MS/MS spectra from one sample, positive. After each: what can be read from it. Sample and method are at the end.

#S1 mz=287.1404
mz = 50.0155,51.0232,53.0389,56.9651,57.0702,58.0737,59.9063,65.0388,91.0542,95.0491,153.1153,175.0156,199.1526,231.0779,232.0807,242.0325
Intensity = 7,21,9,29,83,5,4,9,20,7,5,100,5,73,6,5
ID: C14H24O4P+; most likely C14H23O4P as [M+H]+. No structure assigned. (p = 0.99). RT = 541 s.
Chance of each structure for C14H23O4P [M+H]+: (2,4-ditert-butylphenyl) dihydrogen phosphate, CC(C)(C)c1ccc(OP(=O)(O)O)c(C(C)(C)C)c1 33%; (3,5-ditert-butylphenyl) dihydrogen phosphate, CC(C)(C)c1cc(OP(=O)(O)O)cc(C(C)(C)C)c1 5%; other 62%

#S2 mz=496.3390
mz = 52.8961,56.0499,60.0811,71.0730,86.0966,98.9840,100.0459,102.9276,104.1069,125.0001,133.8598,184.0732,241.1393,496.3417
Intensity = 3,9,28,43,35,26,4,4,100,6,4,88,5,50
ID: Peaks explained: 184.0732 C5H15NO4P+, 104.1069 C5H14NO+. Lipid: LPC 16:0 (C24H50NO7P, [M+H]+). RT = 544 s

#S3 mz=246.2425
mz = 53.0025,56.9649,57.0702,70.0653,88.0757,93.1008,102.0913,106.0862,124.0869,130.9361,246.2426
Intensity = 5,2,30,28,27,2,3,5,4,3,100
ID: The ion is C14H32NO2+. (p = 1.00). RT = 547 s

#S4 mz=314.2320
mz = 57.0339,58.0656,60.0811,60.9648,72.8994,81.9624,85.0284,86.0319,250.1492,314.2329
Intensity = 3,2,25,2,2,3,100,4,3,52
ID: Main product ions: 85.0284 C4H5O2+, 60.0811 C3H10N+. The ion is C17H32NO4+. Class: Fatty Acyls. (p = 1.00). RT = 558 s

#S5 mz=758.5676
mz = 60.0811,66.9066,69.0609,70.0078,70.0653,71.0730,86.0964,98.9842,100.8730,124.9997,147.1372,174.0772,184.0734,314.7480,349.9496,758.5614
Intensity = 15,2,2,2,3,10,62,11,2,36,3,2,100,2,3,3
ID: Fragments: 184.0734 C5H15NO4P+, 124.9997 C2H6O4P+, 86.0964 C5H12N+, 60.0811 C3H10N+. Level 3: PC 34:2 | C42H80NO8P | [M+H]+. RT = 563 s

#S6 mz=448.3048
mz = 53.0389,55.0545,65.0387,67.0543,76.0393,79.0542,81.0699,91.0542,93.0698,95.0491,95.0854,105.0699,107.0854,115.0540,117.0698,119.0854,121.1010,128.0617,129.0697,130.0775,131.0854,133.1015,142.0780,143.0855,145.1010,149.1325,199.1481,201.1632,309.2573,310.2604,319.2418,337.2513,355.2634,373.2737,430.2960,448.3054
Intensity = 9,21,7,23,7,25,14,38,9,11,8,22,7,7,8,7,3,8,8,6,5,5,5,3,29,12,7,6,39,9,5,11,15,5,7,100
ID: Main product ions: 309.2573 C23H33+, 145.1010 C11H13+, 91.0542 C7H7+. The ion is C26H42NO5+. (p = 0.99). RT = 575 s

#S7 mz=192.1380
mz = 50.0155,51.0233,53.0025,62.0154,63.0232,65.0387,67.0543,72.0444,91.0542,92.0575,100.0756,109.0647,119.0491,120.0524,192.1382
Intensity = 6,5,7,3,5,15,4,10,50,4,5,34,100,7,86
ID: Putatively DEET (C12H17NO, [M+H]+): CCN(CC)C(=O)c1cccc(C)c1. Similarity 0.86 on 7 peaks. RT = 575 s

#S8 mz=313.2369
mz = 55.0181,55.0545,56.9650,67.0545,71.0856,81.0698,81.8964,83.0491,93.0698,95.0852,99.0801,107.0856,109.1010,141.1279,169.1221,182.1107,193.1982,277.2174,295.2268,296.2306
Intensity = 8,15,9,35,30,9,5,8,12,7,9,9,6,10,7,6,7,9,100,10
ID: Fragments: 295.2268 C18H31O3+, 67.0545 C5H7+. C18H33O4+; most likely C18H32O4 as [M+H]+. No structure assigned. (p = 0.81). RT = 580 s.
Chance of each structure for C18H32O4 [M+H]+: CCCCCC(=O)CCCC(=O)CCCCCCCC(=O)O (in silico) 14%; other 86%

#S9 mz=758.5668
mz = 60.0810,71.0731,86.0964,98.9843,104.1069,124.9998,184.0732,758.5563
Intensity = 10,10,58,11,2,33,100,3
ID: Fragment formulas: 184.0732 C5H15NO4P+, 124.9998 C2H6O4P+, 98.9843 H4O4P+, 86.0964 C5H12N+, 60.0810 C3H10N+. phosphatidylcholine; PC 34:2; C42H80NO8P; [M+H]+. RT = 586 s

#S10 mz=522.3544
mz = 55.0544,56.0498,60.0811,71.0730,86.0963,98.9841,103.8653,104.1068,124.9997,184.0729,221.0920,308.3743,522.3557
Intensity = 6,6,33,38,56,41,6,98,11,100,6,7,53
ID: Fragment formulas: 184.0729 C5H15NO4P+, 124.9997 C2H6O4P+, 104.1068 C5H14NO+, 98.9841 H4O4P+, 86.0963 C5H12N+, 60.0811 C3H10N+. lysophosphatidylcholine; LPC 18:1; C26H52NO7P; [M+H]+. RT = 589 s

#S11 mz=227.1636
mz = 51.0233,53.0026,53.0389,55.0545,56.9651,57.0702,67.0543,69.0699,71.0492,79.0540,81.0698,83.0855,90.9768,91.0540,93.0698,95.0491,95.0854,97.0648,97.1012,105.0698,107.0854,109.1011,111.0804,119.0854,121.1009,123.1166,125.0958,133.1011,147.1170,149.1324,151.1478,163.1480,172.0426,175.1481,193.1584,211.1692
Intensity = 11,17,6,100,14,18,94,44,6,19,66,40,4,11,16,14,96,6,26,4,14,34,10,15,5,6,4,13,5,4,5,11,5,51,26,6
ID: Fragment formulas: 95.0854 C7H11+, 67.0543 C5H7+, 55.0545 C4H7+. The ion is C13H23O3+. (p = 1.00). RT = 596 s

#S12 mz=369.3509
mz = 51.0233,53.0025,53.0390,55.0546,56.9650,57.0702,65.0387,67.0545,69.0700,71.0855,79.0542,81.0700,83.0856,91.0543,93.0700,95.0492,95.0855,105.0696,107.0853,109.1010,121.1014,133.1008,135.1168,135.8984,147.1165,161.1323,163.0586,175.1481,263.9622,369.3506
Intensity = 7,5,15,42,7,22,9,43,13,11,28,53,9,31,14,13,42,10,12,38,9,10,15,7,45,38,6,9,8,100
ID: Fragment formulas: 147.1165 C11H15+, 81.0700 C6H9+, 67.0545 C5H7+. The ion is C27H45+. (p = 1.00). RT = 597 s.
Chance of each structure: Cholestan-3-One, CC(C)CCCC(C)C1CCC2C3CCC4CC(=O)CCC4(C)C3CCC12C as [M+H-H2O]+ 18%; 5-beta-cholestan-3-beta,6-beta-diol, CC(C)CCCC(C)C1CCC2C3CC(O)C4CC(O)CCC4(C)C3CCC12C as [M+H-2H2O]+ 7%; 5beta-cholestane-3alpha,7alpha-diol, CC(C)CCCC(C)C1CCC2C3C(O)CC4CC(O)CCC4(C)C3CCC12C as [M+H-2H2O]+ 6%; 5alpha-Hydroxycholesterol, CC(C)CCCC(C)C1CCC2C3CCC4(O)CC(O)CCC4(C)C3CCC12C as [M+H-2H2O]+ 6%; CC(C)CCCC(C)C1CCC2C3CCC4CC(O)CC(O)C4(C)C3CCC12C as [M+H-2H2O]+ 5%; other 58%

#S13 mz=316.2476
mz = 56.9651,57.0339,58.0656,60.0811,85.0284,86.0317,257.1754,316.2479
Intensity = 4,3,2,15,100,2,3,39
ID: Main product ions: 85.0284 C4H5O2+, 60.0811 C3H10N+, 57.0339 C3H5O+. Lipid CAR 10:0 (C17H33NO4, [M+H]+), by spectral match. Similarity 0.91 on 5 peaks. RT = 599 s

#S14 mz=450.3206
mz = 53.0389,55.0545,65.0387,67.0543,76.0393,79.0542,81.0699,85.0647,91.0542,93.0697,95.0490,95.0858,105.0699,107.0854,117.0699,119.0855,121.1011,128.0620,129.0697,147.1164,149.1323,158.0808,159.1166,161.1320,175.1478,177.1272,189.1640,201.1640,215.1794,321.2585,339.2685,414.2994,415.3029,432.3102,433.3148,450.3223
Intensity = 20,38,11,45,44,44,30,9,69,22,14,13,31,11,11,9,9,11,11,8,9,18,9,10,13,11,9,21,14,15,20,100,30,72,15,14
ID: The precursor loses H2O (water) to 432.3102, H4O2 (two waters) to 414.2994. Formula C26H43NO5, ion [M+H]+. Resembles Glycoursodeoxycholic acid (C1CC2(C)C(CC1O)CC(O)C1C2CCC2(C)C(C(C)CCC(=O)NCC(=O)O)CCC12) but not peak for peak; possibly an isomer. The spectrum does not separate it from glycodeoxycholic acid (CC(CCC(=O)NCC(=O)O)C1CCC2C3CCC4CC(O)CCC4(C)C3CC(O)C12C). Belongs to Lipids and lipid-like molecules / Steroids and steroid derivatives. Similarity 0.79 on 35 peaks. RT = 604 s

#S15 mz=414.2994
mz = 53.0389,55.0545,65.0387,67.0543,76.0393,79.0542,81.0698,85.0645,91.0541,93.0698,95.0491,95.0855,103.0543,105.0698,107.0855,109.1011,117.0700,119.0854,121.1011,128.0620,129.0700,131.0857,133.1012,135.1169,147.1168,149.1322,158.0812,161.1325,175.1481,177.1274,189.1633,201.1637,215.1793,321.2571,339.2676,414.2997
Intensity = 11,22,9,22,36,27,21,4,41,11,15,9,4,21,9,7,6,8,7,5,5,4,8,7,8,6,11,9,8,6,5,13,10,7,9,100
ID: Peaks explained: 91.0541 C7H7+, 76.0393 C2H6NO2+. The ion is C26H40NO3+. Class: Steroids and steroid derivatives. (p = 1.00) Co-elutes with S14, which gives this ion as a fragment: possibly formed in the source. RT = 604 s

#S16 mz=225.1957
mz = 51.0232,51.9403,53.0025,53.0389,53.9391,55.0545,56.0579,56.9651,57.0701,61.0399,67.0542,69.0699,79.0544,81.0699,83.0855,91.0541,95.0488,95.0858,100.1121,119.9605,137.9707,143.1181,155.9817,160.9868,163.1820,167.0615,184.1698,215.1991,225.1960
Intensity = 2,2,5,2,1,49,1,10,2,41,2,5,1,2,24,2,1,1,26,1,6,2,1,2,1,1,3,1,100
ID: Fragment formulas: 100.1121 C6H14N+, 55.0545 C4H7+. Formula C13H24N2O, ion [M+H]+. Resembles Dicyclohexylurea (O=C(NC1CCCCC1)NC1CCCCC1) but not peak for peak; possibly an isomer. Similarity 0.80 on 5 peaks. RT = 611 s

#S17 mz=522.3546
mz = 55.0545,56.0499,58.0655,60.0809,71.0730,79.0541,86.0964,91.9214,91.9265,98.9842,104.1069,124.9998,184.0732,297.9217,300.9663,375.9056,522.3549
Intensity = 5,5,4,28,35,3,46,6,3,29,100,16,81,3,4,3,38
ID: Lipid: LPC 18:1 (C26H52NO7P, [M+H]+). RT = 612 s

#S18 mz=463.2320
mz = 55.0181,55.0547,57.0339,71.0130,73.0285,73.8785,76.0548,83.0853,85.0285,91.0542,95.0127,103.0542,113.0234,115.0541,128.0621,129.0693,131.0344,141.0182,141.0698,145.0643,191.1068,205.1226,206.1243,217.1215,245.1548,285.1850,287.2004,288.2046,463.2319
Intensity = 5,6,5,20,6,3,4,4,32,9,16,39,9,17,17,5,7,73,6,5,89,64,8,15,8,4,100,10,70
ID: Assigned ions: 287.2004 C19H27O2+, 191.1068 C12H15O2+, 141.0182 C6H5O4+. The ion is C25H35O8+. (p = 0.91). RT = 613 s

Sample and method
Sample origin: Homo sapiens
Mass spectrometer: Q Exactive
Run details: material: plasma; clinical group: first episode psychosis
Dataset: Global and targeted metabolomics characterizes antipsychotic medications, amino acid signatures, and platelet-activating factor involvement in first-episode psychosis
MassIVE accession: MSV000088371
